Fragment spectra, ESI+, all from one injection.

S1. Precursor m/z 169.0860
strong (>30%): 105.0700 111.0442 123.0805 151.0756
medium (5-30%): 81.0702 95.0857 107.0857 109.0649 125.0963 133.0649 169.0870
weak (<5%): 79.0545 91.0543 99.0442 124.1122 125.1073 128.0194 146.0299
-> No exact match. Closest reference: Terrein, CC=CC1=CC(=O)C(O)C1O ([M+H]+ 155.0703), shifted by +14.0157 (+CH2). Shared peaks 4, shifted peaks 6. So [M+H]+ of C9H12O3. The scaffold is a hypothesis. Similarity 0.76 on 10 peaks. Retention 3.0 min.
Annotated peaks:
m/z 169.0870 C9H13O3+ (precursor)
m/z 151.0756 C9H11O2+ (H2O lost)
m/z 133.0649 C9H9O+ (2 H2O lost)
m/z 123.0805 C8H11O+ (CH2O2 lost)
m/z 111.0442 C6H7O2+ (C3H6O lost)
m/z 109.0649 C7H9O+ (C2H4O2 lost)
m/z 107.0857 C8H11+ (CH2O3 lost)
m/z 105.0700 C8H9+ (CH2O2 + H2O lost)
m/z 95.0857 C7H11+ (C2H2O3 lost)
m/z 91.0543 C7H7+ (C2H6O3 lost)
m/z 81.0702 C6H9+ (C3H4O3 lost)
m/z 79.0545 C6H7+ (C3H6O3 lost)

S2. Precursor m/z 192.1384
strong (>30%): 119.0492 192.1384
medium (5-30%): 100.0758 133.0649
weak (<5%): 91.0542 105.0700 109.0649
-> Neutral formula C12H17NO ([M+H]+); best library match DEET, SMILES CCN(CC)C(=O)c1cccc(C)c1. Regioisomers cannot be ruled out by MS2. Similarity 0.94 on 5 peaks. Retention 3.1 min.
Annotated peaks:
m/z 192.1384 C12H18NO+ (precursor)
m/z 133.0649 C9H9O+ (C3H9N lost)
m/z 119.0492 C8H7O+ (*C(=O)c1cccc(C)c1)
m/z 109.0649 C7H9O+ (C5H9N lost)
m/z 105.0700 C8H9+ (C4H9NO lost)
m/z 100.0758 C5H10NO+ (*C(=O)N(CC)CC)
m/z 91.0542 C7H7+ (*c1cccc(C)c1)

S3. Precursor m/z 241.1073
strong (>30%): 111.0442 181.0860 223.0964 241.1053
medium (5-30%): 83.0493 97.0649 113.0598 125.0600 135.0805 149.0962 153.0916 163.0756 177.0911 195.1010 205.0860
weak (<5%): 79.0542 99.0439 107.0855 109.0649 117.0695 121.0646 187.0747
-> Unknown. Retention 3.0 min.

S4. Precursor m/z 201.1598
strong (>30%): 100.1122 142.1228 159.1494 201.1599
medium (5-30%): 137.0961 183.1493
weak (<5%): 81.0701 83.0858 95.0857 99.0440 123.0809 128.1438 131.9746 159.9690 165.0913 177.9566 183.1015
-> N,n'-diacetyl-1,6-diaminohexane, C10H20N2O2, [M+H]+, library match (level 2). SMILES CC(=O)NCCCCCCNC(C)=O Regioisomers cannot be ruled out by MS2. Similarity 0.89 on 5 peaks. Retention 3.1 min.
Annotated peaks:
m/z 201.1599 C10H21N2O2+ (precursor)
m/z 183.1493 C10H19N2O+ (H2O lost)
m/z 159.1494 C8H19N2O+ (C2H2O lost)
m/z 142.1228 C8H16NO+ (*CCCCCCNC(C)=O)
m/z 100.1122 C6H14N+
m/z 83.0858 C6H11+

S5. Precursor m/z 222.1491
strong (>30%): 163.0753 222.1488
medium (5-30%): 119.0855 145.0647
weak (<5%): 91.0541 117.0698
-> Ion formula C13H20NO2+; adduct and structure open. Retention 3.1 min.
Annotated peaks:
m/z 222.1488 C13H20NO2+ (precursor)
m/z 163.0753 C10H11O2+ (C3H9N lost)
m/z 145.0647 C10H9O+ (C3H11NO lost)
m/z 119.0855 C9H11+
m/z 117.0698 C9H9+

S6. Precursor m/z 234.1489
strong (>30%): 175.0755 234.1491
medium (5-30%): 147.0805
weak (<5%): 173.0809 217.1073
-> Ion formula C14H20NO2+; adduct and structure open. Retention 3.0 min.
Annotated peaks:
m/z 234.1491 C14H20NO2+ (precursor)
m/z 175.0755 C11H11O2+ (C3H9N lost)
m/z 147.0805 C10H11O+ (C4H9NO lost)

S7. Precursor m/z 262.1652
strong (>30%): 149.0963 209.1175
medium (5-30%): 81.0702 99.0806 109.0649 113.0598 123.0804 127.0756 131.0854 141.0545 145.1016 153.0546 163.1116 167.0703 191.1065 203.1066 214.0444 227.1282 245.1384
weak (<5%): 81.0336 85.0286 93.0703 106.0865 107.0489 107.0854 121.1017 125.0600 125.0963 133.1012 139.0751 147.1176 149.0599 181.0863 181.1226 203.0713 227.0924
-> Likely formula C12H20O5 ([M+NH4]+, ion C12H24NO5+). Retention 3.1 min.
Annotated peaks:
m/z 245.1384 C12H21O5+ (NH3 lost)
m/z 227.1282 C12H19O4+ (H2O + NH3 lost)
m/z 209.1175 C12H17O3+ (2 H2O + NH3 lost)
m/z 191.1065 C12H15O2+ (H9NO3 lost)
m/z 167.0703 C9H11O3+ (C3H13NO2 lost)
m/z 163.1116 C11H15O+ (CH9NO4 lost)
m/z 149.0963 C10H13O+
m/z 145.1016 C11H13+
m/z 141.0545 C7H9O3+
m/z 133.1012 C10H13+
m/z 131.0854 C10H11+
m/z 127.0756 C7H11O2+
m/z 125.0600 C7H9O2+
m/z 123.0804 C8H11O+
m/z 113.0598 C6H9O2+
m/z 109.0649 C7H9O+
m/z 99.0806 C6H11O+
m/z 81.0702 C6H9+

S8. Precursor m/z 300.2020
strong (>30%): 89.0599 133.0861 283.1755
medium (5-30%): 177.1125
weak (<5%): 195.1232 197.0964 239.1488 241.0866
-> Best structure, with high confidence: Hexaethylene glycol, OCCOCCOCCOCCOCCOCCO (C12H26O7, [M+NH4]+). Retention 3.1 min.
Structure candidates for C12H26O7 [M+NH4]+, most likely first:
95% Hexaethylene glycol, OCCOCCOCCOCCOCCOCCO
5% something else
Annotated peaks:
m/z 283.1755 C12H27O7+ (NH3 lost)
m/z 133.0861 C6H13O3+ (*CCOCCOCCO)
m/z 89.0599 C4H9O2+ (*CCOCCO)

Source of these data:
Instrument: Q Exactive
This injection: run type: blank
Study: Moorea2021 Diel PearlJam Recharge
Tags: Coral reefs, DOM
